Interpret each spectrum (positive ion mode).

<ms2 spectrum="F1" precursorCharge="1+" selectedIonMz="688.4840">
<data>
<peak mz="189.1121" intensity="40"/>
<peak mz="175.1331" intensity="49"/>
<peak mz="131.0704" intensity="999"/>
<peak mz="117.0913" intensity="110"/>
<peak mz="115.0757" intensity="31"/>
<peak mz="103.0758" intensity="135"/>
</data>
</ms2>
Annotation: Peaks explained: 175.1331 C9H19O3+, 131.0704 C6H11O3+, 117.0913 C6H13O2+, 103.0758 C5H11O2+. C33H70NO13+; most likely C33H66O13 as [M+NH4]+. No structure assigned. (p = 0.98). It comes off at 9.5 min.
Possible structures for C33H66O13 [M+NH4]+ (probability): CC(O)COC(C)COC(C)COC(C)COC(C)COC(C)COC(C)COC(C)COC(C)COC(C)COC(C)C(=O)O (in silico) 0.12; CC(O)COC(C)COC(C)COC(C)COC(C)COC(C)COC(C)COC(C)COC(C)COC(C)COCCC(=O)O 0.06; other 0.82

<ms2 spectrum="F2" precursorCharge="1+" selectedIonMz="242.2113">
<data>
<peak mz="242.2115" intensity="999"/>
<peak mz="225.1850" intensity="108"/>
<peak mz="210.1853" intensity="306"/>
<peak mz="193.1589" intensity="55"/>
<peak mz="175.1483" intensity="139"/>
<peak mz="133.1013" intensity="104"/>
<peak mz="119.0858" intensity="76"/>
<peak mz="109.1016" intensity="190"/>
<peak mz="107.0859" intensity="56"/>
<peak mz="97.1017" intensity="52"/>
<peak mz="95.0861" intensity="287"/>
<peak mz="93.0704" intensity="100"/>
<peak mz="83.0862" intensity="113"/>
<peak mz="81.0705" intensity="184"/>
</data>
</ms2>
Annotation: Ion formula C14H28NO2+; adduct and structure open. (p = 1.00). It comes off at 9.1 min.

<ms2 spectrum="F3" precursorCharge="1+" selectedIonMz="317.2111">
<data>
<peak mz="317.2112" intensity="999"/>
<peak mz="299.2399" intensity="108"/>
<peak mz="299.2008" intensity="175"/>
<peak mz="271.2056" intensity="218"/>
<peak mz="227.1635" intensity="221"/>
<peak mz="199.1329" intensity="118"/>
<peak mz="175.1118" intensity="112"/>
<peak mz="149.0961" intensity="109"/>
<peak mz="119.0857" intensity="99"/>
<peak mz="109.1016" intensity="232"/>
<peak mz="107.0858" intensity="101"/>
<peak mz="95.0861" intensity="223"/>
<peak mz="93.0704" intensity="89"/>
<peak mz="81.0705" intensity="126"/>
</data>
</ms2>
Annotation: Ion formula C20H29O3+; adduct and structure open. (p = 1.00). It comes off at 10.1 min.

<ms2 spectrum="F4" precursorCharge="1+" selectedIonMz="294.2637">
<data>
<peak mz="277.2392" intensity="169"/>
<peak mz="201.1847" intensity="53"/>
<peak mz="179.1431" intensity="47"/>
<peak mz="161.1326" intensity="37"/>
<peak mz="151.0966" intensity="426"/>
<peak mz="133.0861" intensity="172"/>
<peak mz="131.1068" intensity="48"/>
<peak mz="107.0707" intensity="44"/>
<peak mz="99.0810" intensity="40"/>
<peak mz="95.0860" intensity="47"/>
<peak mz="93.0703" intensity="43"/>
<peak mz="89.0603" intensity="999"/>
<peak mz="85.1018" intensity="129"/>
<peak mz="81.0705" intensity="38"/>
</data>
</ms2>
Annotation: Main product ions: 277.2392 C15H33O4+, 151.0966 C6H15O4+. C15H36NO4+; most likely C15H32O4 as [M+NH4]+. No structure assigned. Class: Organooxygen compounds. (p = 0.96). It comes off at 9.9 min.
Possible structures for C15H32O4 [M+NH4]+ (probability): 2-[2-(2-nonoxyethoxy)ethoxy]ethanol, CCCCCCCCCOCCOCCOCCO 0.45; 2-[2-[2-(7-methyloctoxy)ethoxy]ethoxy]ethanol, CC(C)CCCCCCOCCOCCOCCO 0.04; other 0.51

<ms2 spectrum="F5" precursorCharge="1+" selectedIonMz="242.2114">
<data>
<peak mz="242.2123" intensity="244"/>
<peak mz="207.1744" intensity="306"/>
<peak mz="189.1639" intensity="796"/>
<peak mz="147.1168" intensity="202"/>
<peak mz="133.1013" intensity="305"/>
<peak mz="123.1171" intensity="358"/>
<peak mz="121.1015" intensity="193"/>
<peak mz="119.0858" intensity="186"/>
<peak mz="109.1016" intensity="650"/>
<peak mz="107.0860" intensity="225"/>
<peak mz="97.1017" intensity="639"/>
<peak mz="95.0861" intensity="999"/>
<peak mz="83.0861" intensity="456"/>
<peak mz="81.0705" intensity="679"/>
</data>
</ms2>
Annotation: Ion formula C14H28NO2+; adduct and structure open. (p = 1.00). It comes off at 9.7 min.

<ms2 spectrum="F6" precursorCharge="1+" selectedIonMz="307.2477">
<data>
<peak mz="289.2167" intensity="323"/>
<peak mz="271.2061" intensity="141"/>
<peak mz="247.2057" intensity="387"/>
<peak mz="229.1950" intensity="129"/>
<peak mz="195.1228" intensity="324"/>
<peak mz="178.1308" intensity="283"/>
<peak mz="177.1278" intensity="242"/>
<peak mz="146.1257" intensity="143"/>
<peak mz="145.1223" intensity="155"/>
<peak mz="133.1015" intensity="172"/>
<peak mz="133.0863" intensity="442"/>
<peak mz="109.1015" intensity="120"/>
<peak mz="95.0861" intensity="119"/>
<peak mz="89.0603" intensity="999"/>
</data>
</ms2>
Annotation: Fragments: 195.1228 C8H19O5+, 145.1223 C8H17O2+, 133.1015 C10H13+, 133.0863 C6H13O3+, 109.1015 C8H13+, 89.0603 C4H9O2+. C16H35O5+; most likely C16H34O5 as [M+H]+. No structure assigned. (p = 0.99). It comes off at 9.5 min.
Possible structures for C16H34O5 [M+H]+ (probability): CCCCCCCCOCCOCCOCCOCCO 0.23; other 0.77

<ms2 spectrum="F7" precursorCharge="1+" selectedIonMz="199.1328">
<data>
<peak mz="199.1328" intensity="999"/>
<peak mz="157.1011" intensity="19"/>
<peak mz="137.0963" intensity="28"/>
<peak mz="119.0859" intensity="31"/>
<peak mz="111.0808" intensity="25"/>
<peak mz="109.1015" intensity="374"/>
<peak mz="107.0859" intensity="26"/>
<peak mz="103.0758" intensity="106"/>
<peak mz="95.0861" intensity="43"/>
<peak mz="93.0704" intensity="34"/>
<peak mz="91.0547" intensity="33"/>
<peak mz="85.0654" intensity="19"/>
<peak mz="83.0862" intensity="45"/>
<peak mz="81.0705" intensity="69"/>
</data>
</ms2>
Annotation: Assigned ions: 109.1015 C8H13+, 103.0758 C5H11O2+. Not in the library, but it fragments like FA 9:2 offset by +44.0262 = +C2H4O. (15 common, 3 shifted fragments) That gives C11H18O3 ([M+H]+). The formula is firmer than the structure. It comes off at 9.0 min.

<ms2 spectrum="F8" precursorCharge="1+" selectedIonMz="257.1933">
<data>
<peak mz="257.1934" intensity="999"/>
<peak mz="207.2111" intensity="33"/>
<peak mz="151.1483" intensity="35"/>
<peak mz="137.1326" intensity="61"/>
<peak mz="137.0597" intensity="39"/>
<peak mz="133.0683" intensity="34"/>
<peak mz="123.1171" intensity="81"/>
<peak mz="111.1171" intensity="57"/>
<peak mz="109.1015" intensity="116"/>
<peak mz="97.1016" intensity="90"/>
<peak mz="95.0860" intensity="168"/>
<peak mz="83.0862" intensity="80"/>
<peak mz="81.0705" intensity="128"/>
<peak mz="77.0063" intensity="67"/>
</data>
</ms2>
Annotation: Main product ions: 95.0860 C7H11+, 81.0705 C6H9+. Ion formula C15H29OS+; adduct and structure open. (p = 0.95). It comes off at 10.2 min.

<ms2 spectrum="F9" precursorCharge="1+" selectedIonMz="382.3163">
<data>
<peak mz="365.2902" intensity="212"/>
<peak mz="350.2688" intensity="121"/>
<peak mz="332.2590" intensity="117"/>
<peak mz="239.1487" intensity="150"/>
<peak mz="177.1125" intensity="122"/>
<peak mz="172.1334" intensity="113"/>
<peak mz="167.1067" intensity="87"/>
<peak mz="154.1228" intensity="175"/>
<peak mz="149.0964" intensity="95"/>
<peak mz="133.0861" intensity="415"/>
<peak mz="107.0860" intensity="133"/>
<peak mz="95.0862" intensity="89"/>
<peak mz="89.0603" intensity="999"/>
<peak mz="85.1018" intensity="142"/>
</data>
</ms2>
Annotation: Fragments: 365.2902 C19H41O6+, 133.0861 C6H13O3+, 89.0603 C4H9O2+. C19H44NO6+; most likely C19H40O6 as [M+NH4]+. No structure assigned. Class: Organooxygen compounds. (p = 0.97). It comes off at 10.0 min.
Possible structures for C19H40O6 [M+NH4]+ (probability): 3,6,9,12,15-Pentaoxatetracosan-1-ol, CCCCCCCCCOCCOCCOCCOCCOCCO 0.32; CC(C)CCCCCCOCCOCCOCCOCCOCCO 0.03; other 0.65

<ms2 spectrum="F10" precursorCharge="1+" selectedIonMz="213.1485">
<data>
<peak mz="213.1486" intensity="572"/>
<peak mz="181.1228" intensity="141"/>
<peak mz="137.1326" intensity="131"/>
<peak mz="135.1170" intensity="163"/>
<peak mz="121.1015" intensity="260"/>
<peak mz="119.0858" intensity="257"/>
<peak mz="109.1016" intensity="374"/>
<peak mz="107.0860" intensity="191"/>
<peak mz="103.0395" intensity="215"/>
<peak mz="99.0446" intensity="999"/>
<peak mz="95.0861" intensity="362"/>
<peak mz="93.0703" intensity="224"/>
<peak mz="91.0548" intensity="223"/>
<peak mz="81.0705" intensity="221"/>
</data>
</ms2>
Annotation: Peaks explained: 109.1016 C8H13+, 99.0446 C5H7O2+. Ion formula C12H21O3+; adduct and structure open. (p = 1.00). It comes off at 9.2 min.

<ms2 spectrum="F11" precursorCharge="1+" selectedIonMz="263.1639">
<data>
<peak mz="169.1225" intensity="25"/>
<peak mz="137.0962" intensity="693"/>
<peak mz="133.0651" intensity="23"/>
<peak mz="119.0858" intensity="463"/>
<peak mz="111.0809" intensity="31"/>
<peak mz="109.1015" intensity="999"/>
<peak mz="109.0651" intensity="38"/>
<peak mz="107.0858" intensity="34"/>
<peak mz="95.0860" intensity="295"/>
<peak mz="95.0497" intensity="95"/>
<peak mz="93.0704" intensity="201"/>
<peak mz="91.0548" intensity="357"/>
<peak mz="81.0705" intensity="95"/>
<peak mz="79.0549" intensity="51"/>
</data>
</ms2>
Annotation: Ion formula C16H23O3+; adduct and structure open. (p = 1.00). It comes off at 10.3 min.

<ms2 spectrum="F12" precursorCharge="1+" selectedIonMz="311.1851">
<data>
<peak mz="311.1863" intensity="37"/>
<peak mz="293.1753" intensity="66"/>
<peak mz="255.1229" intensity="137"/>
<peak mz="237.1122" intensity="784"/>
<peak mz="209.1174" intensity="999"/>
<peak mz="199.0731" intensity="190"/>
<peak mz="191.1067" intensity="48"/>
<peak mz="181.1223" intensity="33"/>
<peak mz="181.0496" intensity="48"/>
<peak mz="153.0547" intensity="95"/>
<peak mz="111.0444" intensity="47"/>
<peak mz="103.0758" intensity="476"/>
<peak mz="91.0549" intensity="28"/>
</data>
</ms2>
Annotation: Tentative composition C17H27O5+. (p = 0.83). It comes off at 9.2 min.

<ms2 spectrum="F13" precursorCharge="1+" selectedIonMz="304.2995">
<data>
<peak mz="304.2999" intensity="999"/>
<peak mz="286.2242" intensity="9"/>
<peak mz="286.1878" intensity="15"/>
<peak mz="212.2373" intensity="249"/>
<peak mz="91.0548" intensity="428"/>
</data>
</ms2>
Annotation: Benzododecinium, CCCCCCCCCCCC[N+](C)(C)Cc1ccccc1 or a close isomer (C21H38N, [M]+). Class: Benzene and substituted derivatives. (p = 0.97). It comes off at 10.3 min.
Possible structures for C21H38N [M]+ (probability): Benzododecinium, CCCCCCCCCCCC[N+](C)(C)Cc1ccccc1 0.97; other 0.03

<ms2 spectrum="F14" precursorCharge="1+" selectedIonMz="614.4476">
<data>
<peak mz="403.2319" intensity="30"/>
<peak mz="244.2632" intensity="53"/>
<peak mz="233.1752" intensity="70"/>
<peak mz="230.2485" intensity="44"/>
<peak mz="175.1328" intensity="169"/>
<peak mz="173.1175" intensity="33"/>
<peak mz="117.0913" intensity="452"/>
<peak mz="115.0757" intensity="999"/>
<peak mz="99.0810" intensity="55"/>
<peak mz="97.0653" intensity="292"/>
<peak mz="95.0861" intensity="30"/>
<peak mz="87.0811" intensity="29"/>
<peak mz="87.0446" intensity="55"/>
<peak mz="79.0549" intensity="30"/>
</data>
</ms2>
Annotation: C30H64NO11+; most likely C30H60O11 as [M+NH4]+. No structure assigned. Class: Organooxygen compounds. (p = 0.94). It comes off at 9.3 min.
Possible structures for C30H60O11 [M+NH4]+ (probability): CC(O)COC(C)COC(C)COC(C)COC(C)COC(C)COC(C)COC(C)COC(C)COCC1CO1 (in silico) 0.14; CC(CO)OCC(C)OCC(C)OCC(C)OCC(C)OCC(C)OCC(C)OCC(C)OCC(C)OCC1CO1 (in silico) 0.03; other 0.83

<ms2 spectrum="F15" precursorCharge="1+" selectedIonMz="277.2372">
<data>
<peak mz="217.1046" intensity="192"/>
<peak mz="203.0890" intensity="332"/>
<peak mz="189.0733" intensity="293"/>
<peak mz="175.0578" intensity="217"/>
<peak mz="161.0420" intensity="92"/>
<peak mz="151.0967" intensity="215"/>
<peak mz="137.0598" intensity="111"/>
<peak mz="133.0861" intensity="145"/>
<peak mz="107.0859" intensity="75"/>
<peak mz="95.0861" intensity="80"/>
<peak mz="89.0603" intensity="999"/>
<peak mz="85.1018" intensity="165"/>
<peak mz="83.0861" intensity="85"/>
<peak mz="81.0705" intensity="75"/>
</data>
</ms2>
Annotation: C15H33O4+; most likely C15H32O4 as [M+H]+. No structure assigned. (p = 0.96). It comes off at 10.0 min.
Possible structures for C15H32O4 [M+H]+ (probability): 2-[2-(2-nonoxyethoxy)ethoxy]ethanol, CCCCCCCCCOCCOCCOCCO 0.15; other 0.85

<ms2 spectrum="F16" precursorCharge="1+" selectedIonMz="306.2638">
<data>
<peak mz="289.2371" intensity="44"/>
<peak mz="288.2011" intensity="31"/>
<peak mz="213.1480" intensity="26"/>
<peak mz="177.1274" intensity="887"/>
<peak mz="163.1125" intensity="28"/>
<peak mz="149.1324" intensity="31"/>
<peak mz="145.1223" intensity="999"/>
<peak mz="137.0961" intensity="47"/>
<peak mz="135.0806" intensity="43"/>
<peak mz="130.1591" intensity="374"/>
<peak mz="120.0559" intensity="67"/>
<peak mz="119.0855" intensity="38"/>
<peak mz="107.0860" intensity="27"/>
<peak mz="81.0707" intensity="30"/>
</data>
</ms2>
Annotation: Ion formula C16H36NO4+; adduct and structure open. This ion alone may not settle the call. (p = 0.97). It comes off at 9.4 min.

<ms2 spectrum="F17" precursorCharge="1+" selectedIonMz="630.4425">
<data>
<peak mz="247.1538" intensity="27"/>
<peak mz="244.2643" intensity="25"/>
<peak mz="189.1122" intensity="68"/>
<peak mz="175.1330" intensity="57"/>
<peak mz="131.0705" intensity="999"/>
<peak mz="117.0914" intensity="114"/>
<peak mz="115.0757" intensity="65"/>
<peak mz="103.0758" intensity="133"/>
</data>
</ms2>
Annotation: C30H64NO12+; most likely C30H60O12 as [M+NH4]+. No structure assigned. (p = 0.96). It comes off at 9.3 min.
Possible structures for C30H60O12 [M+NH4]+ (probability): CC(O)COC(C)COC(C)COC(C)COC(C)COC(C)COC(C)COC(C)COC(C)COC(C)C(=O)O (in silico) 0.09; CC(O)COC(C)COC(C)COC(C)COC(C)COC(C)COC(C)COC(C)COC(C)COCCC(=O)O 0.06; other 0.85

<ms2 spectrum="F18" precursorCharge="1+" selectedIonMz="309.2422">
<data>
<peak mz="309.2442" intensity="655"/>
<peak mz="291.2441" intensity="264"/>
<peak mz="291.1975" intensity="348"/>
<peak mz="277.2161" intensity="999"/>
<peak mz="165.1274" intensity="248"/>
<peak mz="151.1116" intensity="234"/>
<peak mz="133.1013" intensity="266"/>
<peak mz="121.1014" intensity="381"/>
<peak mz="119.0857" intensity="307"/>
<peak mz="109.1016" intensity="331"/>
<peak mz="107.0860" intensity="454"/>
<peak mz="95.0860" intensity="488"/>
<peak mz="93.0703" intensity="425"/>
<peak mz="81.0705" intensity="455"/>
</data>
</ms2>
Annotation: Ion formula C19H33O3+; adduct and structure open. Class: Fatty Acyls. (p = 1.00). It comes off at 9.6 min.

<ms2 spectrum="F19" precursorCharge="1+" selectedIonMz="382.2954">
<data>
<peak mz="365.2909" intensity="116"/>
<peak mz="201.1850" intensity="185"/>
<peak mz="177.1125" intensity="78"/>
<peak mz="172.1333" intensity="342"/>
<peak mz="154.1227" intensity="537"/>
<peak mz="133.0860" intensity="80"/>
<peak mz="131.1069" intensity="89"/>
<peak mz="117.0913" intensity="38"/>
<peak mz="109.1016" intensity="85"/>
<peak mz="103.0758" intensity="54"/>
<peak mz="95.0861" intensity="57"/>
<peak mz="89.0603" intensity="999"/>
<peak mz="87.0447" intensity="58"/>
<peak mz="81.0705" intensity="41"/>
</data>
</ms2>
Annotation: Tentative composition C22H40NO4+. (p = 0.79). It comes off at 9.8 min.

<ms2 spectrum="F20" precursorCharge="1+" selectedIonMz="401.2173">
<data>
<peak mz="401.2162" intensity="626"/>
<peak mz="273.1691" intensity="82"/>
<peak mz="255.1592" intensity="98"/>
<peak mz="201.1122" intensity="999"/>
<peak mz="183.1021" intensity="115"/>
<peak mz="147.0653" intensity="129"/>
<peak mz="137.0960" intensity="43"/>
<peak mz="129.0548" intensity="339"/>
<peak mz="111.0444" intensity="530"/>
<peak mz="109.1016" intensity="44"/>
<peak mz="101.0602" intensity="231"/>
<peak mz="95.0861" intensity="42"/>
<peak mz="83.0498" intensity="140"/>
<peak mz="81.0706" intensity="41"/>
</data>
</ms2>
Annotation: Ion formula C20H33O8+; adduct and structure open. (p = 0.99). It comes off at 9.6 min.

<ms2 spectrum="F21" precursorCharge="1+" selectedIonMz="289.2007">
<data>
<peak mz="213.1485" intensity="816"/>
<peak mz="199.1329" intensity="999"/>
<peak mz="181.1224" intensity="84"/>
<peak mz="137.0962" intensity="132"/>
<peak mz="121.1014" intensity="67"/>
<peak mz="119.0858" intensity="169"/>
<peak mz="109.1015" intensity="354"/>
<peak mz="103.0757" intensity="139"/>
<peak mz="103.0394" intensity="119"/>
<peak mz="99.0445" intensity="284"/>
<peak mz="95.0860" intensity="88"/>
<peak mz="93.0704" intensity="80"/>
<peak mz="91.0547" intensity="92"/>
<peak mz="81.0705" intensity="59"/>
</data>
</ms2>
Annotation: C15H29O5+; most likely C15H28O5 as [M+H]+. No structure assigned. (p = 0.94). It comes off at 9.0 min.

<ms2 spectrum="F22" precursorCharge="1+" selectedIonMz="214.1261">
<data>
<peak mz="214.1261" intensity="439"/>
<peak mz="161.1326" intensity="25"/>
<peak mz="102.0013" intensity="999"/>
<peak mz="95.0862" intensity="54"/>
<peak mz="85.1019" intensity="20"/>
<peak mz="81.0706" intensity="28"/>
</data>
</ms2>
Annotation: Ion formula C11H20NOS+; adduct and structure open. (p = 1.00). It comes off at 9.3 min.

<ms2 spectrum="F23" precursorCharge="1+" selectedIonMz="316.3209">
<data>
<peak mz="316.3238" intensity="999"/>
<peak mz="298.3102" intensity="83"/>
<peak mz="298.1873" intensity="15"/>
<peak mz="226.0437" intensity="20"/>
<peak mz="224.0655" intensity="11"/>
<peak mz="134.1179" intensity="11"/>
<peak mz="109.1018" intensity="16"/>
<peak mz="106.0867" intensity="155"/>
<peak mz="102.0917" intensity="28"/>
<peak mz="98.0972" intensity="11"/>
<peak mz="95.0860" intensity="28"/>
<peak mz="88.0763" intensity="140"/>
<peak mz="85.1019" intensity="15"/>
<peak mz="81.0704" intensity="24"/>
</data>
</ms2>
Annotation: Fragment formulas: 298.3102 C19H40NO+, 109.1018 C8H13+, 95.0860 C7H11+, 85.1019 C6H13+, 81.0704 C6H9+. Ion formula C19H42NO2+; adduct and structure open. (p = 1.00). It comes off at 10.0 min.

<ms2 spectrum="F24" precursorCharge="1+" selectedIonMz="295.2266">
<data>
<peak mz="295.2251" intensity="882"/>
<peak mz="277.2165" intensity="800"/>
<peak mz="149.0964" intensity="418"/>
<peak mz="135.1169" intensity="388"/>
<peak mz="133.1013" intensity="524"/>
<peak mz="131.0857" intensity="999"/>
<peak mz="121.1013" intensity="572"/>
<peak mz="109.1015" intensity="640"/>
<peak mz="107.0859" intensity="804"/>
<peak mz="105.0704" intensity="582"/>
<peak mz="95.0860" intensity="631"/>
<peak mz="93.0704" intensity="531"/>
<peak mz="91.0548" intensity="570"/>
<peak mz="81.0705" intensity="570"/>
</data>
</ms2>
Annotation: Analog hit: FA 18:3;O2 | [M+H-H2O]+ | delta +2.0157 | +H2. (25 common, 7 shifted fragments) Ion formula C18H31O3+. The scaffold is a hypothesis. It comes off at 9.5 min.

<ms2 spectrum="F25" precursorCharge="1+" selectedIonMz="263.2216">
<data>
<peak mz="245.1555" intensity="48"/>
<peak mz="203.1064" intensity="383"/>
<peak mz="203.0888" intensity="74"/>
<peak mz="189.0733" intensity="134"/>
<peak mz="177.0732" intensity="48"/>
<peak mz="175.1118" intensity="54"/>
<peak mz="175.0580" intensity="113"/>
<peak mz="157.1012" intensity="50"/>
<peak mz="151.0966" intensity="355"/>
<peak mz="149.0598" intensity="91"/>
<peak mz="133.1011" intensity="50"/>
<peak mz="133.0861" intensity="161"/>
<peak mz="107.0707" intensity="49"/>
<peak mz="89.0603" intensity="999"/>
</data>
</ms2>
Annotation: C14H31O4+; most likely C14H30O4 as [M+H]+. No structure assigned. Class: Organooxygen compounds. (p = 0.97). It comes off at 9.4 min.
Possible structures for C14H30O4 [M+H]+ (probability): 2-[2-(2-octoxyethoxy)ethoxy]ethanol, CCCCCCCCOCCOCCOCCO 0.14; other 0.86

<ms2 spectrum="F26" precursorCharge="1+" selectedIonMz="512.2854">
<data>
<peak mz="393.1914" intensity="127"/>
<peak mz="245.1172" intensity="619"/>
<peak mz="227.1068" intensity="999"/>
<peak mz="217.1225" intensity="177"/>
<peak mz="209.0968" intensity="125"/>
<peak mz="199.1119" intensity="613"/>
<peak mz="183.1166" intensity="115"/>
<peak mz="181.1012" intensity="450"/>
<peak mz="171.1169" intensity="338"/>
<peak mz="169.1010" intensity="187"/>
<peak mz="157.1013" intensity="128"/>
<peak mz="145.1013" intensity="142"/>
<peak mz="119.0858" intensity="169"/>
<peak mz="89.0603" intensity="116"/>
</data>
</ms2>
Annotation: C26H42NO9+; most likely C26H38O9 as [M+NH4]+. No structure assigned. (p = 0.99). It comes off at 9.8 min.

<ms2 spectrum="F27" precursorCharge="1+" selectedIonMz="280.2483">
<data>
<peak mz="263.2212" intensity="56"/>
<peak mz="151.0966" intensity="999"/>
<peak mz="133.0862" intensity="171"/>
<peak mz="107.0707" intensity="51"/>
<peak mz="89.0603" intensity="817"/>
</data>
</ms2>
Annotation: Peaks explained: 151.0966 C6H15O4+, 107.0707 C4H11O3+. C14H34NO4+; most likely C14H30O4 as [M+NH4]+. No structure assigned. (p = 0.99). It comes off at 9.3 min.
Possible structures for C14H30O4 [M+NH4]+ (probability): 2-[2-(2-octoxyethoxy)ethoxy]ethanol, CCCCCCCCOCCOCCOCCO 0.43; other 0.57

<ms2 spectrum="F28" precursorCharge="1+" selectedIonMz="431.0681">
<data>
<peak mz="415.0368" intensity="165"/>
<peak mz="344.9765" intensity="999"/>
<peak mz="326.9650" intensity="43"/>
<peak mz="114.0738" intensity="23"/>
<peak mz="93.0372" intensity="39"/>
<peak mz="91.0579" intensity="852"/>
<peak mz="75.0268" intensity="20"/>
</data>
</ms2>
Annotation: Unknown. It comes off at 9.6 min.

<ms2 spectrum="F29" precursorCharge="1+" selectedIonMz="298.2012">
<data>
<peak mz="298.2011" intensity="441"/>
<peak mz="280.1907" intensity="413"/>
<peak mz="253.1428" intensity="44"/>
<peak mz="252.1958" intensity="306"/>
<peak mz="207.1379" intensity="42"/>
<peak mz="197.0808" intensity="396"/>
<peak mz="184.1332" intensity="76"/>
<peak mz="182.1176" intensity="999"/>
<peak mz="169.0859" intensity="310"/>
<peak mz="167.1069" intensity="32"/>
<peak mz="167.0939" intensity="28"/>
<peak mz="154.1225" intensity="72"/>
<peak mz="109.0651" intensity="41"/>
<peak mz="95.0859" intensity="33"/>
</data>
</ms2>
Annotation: Ion formula C16H28NO4+; adduct and structure open. (p = 0.99). It comes off at 9.6 min.

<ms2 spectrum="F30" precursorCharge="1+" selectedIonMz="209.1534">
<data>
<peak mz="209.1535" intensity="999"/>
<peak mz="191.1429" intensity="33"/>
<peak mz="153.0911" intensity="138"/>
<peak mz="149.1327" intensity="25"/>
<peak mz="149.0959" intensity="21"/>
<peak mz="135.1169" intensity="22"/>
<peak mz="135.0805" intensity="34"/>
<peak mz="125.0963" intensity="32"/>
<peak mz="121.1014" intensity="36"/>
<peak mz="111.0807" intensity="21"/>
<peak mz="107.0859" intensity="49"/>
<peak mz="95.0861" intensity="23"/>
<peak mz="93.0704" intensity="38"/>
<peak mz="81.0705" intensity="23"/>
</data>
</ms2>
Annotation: Main product ions: 153.0911 C9H13O2+, 121.1014 C9H13+, 107.0859 C8H11+, 93.0704 C7H9+. Ion formula C13H21O2+; adduct and structure open. (p = 1.00). It comes off at 9.1 min.

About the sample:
Source given for the study: environmental samples
Acquired on: Q Exactive
Preparation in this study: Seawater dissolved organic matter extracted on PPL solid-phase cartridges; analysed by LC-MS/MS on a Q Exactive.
Setting: coastal survey (SMART)
Material: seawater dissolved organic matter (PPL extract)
Extract: PPL solid phase extraction
Study: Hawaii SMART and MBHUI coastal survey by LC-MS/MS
Tags: DOM, Hawaii, Non-targeted LC-MS/MS
